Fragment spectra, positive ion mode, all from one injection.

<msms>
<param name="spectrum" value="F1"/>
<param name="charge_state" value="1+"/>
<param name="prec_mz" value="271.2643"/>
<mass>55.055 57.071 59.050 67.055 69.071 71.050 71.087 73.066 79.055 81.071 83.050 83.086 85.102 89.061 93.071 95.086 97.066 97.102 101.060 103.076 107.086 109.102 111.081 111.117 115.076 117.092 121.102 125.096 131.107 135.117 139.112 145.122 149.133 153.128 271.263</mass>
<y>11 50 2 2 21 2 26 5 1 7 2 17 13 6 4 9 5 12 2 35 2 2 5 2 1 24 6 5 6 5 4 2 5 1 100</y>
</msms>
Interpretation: Ion C17H35O2+, likely [M+H]+ of C17H34O2; structure open. Likely class: Fatty Acyls. Confidence 0.99. tR 14.6 min.
Candidates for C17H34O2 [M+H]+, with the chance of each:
  Methyl hexadecanoate, CCCCCCCCCCCCCCCC(=O)OC, p=0.38
  none of these, p=0.62
Annotated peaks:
  m/z 55.055 C4H7+
  m/z 57.071 C4H9+
  m/z 59.050 C3H7O+
  m/z 67.055 C5H7+
  m/z 69.071 C5H9+
  m/z 71.050 C4H7O+
  m/z 71.087 C5H11+
  m/z 73.066 C4H9O+
  m/z 81.071 C6H9+
  m/z 83.086 C6H11+
  m/z 85.102 C6H13+
  m/z 93.071 C7H9+
  m/z 95.086 C7H11+
  m/z 97.066 C6H9O+
  m/z 97.102 C7H13+
  m/z 103.076 C5H11O2+
  m/z 107.086 C8H11+
  m/z 111.081 C7H11O+
  m/z 111.117 C8H15+
  m/z 117.092 C6H13O2+
  m/z 121.102 C9H13+
  m/z 125.096 C8H13O+
  m/z 131.107 C7H15O2+
  m/z 135.117 C10H15+
  m/z 139.112 C9H15O+
  m/z 149.133 C11H17+
  m/z 271.263 precursor

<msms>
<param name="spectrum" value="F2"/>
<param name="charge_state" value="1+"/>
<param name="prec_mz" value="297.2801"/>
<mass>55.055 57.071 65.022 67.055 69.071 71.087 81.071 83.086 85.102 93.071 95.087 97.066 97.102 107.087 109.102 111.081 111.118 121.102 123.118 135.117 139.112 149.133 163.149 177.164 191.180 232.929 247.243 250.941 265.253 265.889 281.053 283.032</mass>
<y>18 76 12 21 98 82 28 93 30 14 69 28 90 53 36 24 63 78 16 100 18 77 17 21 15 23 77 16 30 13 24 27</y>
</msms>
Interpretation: Ion formula C19H37O2+; adduct and structure open. Likely class: Fatty Acyls. Confidence 1.00. tR 14.6 min.
Annotated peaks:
  m/z 55.055 C4H7+
  m/z 57.071 C4H9+
  m/z 67.055 C5H7+
  m/z 69.071 C5H9+
  m/z 71.087 C5H11+
  m/z 81.071 C6H9+
  m/z 83.086 C6H11+
  m/z 85.102 C6H13+
  m/z 93.071 C7H9+
  m/z 95.087 C7H11+
  m/z 97.066 C6H9O+
  m/z 97.102 C7H13+
  m/z 107.087 C8H11+
  m/z 109.102 C8H13+
  m/z 111.081 C7H11O+
  m/z 111.118 C8H15+
  m/z 121.102 C9H13+
  m/z 123.118 C9H15+
  m/z 135.117 C10H15+
  m/z 139.112 C9H15O+
  m/z 149.133 C11H17+
  m/z 163.149 C12H19+
  m/z 247.243 C18H31+
  m/z 265.253 C18H33O+

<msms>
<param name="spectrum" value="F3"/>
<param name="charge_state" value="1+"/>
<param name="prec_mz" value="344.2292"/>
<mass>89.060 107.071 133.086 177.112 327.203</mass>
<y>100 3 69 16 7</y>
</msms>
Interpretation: heptaethylene glycol, OCCOCCOCCOCCOCCOCCOCCO; C14H30O8, [M+NH4]+. No standard was run. Likely class: Organooxygen compounds. Confidence 0.95. tR 14.6 min.
Candidates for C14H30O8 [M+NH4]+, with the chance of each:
  heptaethylene glycol, OCCOCCOCCOCCOCCOCCOCCO, p=0.95
  none of these, p=0.05
Annotated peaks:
  m/z 89.060 C4H9O2+ from *CCOCCO
  m/z 133.086 C6H13O3+ from *CCOCCOCCO
  m/z 177.112 C8H17O4+ from *CCOCCOCCOCCO
  m/z 327.203 C14H31O8+

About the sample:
Organism: Streptomyces coelicolor
MS platform: Diones UltiMate 3000
Preparation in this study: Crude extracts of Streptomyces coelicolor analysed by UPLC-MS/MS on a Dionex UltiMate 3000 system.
Study: Streptomyces data August 2019
MassIVE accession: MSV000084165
